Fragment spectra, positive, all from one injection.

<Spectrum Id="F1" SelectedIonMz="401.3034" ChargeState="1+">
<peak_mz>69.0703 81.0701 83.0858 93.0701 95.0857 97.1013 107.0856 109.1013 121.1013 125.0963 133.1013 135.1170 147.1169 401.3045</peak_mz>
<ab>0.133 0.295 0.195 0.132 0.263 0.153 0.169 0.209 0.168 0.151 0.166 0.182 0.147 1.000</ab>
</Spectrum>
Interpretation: Best ion formula, uncertain: C26H41O3+. RT = 314 s.
Ranked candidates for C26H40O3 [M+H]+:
  0.21 Inecalcitol, CC(CC#CC(C)(C)O)C1CCC2C(=CC=C3CC(O)CC(O)C3)CCCC21C
  0.05 CCC(=O)CCC(C)C1CCC2C3C(=O)C=C4CC(O)CCC4(C)C3CCC12C (in silico)
  0.05 CC(=O)C(C)CC(C)C1CCC2C3C(=O)CC4CC(=O)CCC4(C)C3CCC12C
  0.04 CC=C1C(=O)C2C(CCC3(C)C(C(C)CCC=O)CCC23)C2(C)CCC(O)CC12
  0.65 other
Annotated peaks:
  401.3045 C26H41O3+ precursor
  147.1169 C11H15+
  135.1170 C10H15+
  109.1013 C8H13+
  107.0856 C8H11+
  97.1013 C7H13+
  95.0857 C7H11+
  93.0701 C7H9+
  83.0858 C6H11+
  81.0701 C6H9+
  69.0703 C5H9+

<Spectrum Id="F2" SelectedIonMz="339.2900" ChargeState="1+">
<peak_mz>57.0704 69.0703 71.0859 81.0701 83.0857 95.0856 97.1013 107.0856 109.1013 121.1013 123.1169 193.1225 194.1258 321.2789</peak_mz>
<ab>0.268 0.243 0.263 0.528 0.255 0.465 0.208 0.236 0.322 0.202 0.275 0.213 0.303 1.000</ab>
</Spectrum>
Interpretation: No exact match. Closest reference: FA 18:2 ([M+H]+ 281.2475), shifted by +58.0419 (+C3H6O). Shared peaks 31, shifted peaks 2. Likely C21H38O3, observed as [M+H]+. Treat the relationship as a lead only. RT = 332 s.
Annotated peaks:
  321.2789 C21H37O2+ loss of H2O
  123.1169 C9H15+
  109.1013 C8H13+
  107.0856 C8H11+
  97.1013 C7H13+
  95.0856 C7H11+
  83.0857 C6H11+
  81.0701 C6H9+
  71.0859 C5H11+
  69.0703 C5H9+
  57.0704 C4H9+

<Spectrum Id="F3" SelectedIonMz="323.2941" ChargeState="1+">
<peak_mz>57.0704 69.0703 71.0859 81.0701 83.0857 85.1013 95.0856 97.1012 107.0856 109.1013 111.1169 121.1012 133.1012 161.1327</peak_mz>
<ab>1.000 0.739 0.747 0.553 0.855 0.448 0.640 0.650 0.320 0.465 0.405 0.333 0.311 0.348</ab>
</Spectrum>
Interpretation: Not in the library, but it fragments like FA 18:2 offset by +42.0470 = +C3H6. (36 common, 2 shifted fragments) That gives C21H38O2 ([M+H]+). Most simply C3H6 more (longer chain), position undetermined. Treat the relationship as a lead only. RT = 328 s.
Annotated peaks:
  161.1327 C12H17+
  111.1169 C8H15+
  109.1013 C8H13+
  107.0856 C8H11+
  97.1012 C7H13+
  95.0856 C7H11+
  85.1013 C6H13+
  83.0857 C6H11+
  81.0701 C6H9+
  71.0859 C5H11+
  69.0703 C5H9+
  57.0704 C4H9+

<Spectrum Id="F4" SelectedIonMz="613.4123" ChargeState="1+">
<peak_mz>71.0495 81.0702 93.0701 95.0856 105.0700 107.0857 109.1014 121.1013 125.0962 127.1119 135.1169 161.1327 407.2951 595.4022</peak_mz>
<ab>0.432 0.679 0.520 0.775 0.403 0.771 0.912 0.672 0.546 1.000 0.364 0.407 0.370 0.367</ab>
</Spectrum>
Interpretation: Ion formula C37H57O7+; adduct and structure open. RT = 320 s.
Annotated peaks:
  595.4022 C37H55O6+ loss of H2O
  407.2951 C28H39O2+
  161.1327 C12H17+
  135.1169 C10H15+
  127.1119 C8H15O+
  109.1014 C8H13+
  107.0857 C8H11+
  105.0700 C8H9+
  95.0856 C7H11+
  93.0701 C7H9+
  81.0702 C6H9+
  71.0495 C4H7O+

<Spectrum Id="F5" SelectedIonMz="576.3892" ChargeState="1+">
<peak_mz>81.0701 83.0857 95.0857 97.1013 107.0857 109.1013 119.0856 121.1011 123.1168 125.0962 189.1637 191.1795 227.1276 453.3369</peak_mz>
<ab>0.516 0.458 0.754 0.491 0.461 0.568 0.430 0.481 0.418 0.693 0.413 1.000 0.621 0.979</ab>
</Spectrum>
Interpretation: Ion C33H54NO7+, likely [M+NH4]+ of C33H50O7; structure open. Likely class: Prenol lipids. RT = 329 s.
Annotated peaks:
  453.3369 C30H45O3+
  227.1276 C12H19O4+
  191.1795 C14H23+
  189.1637 C14H21+
  123.1168 C9H15+
  119.0856 C9H11+
  109.1013 C8H13+
  107.0857 C8H11+
  97.1013 C7H13+
  95.0857 C7H11+
  83.0857 C6H11+
  81.0701 C6H9+

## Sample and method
Organism or sample type: Homo sapiens
Mass spectrometer: Q Exactive
This injection: extract: ethanol-water (9:1); method: C18 positive ESI, Q Exactive; clinical group: healthy; material: feces
Project: Amerindians UrbanizationGradient
Accession: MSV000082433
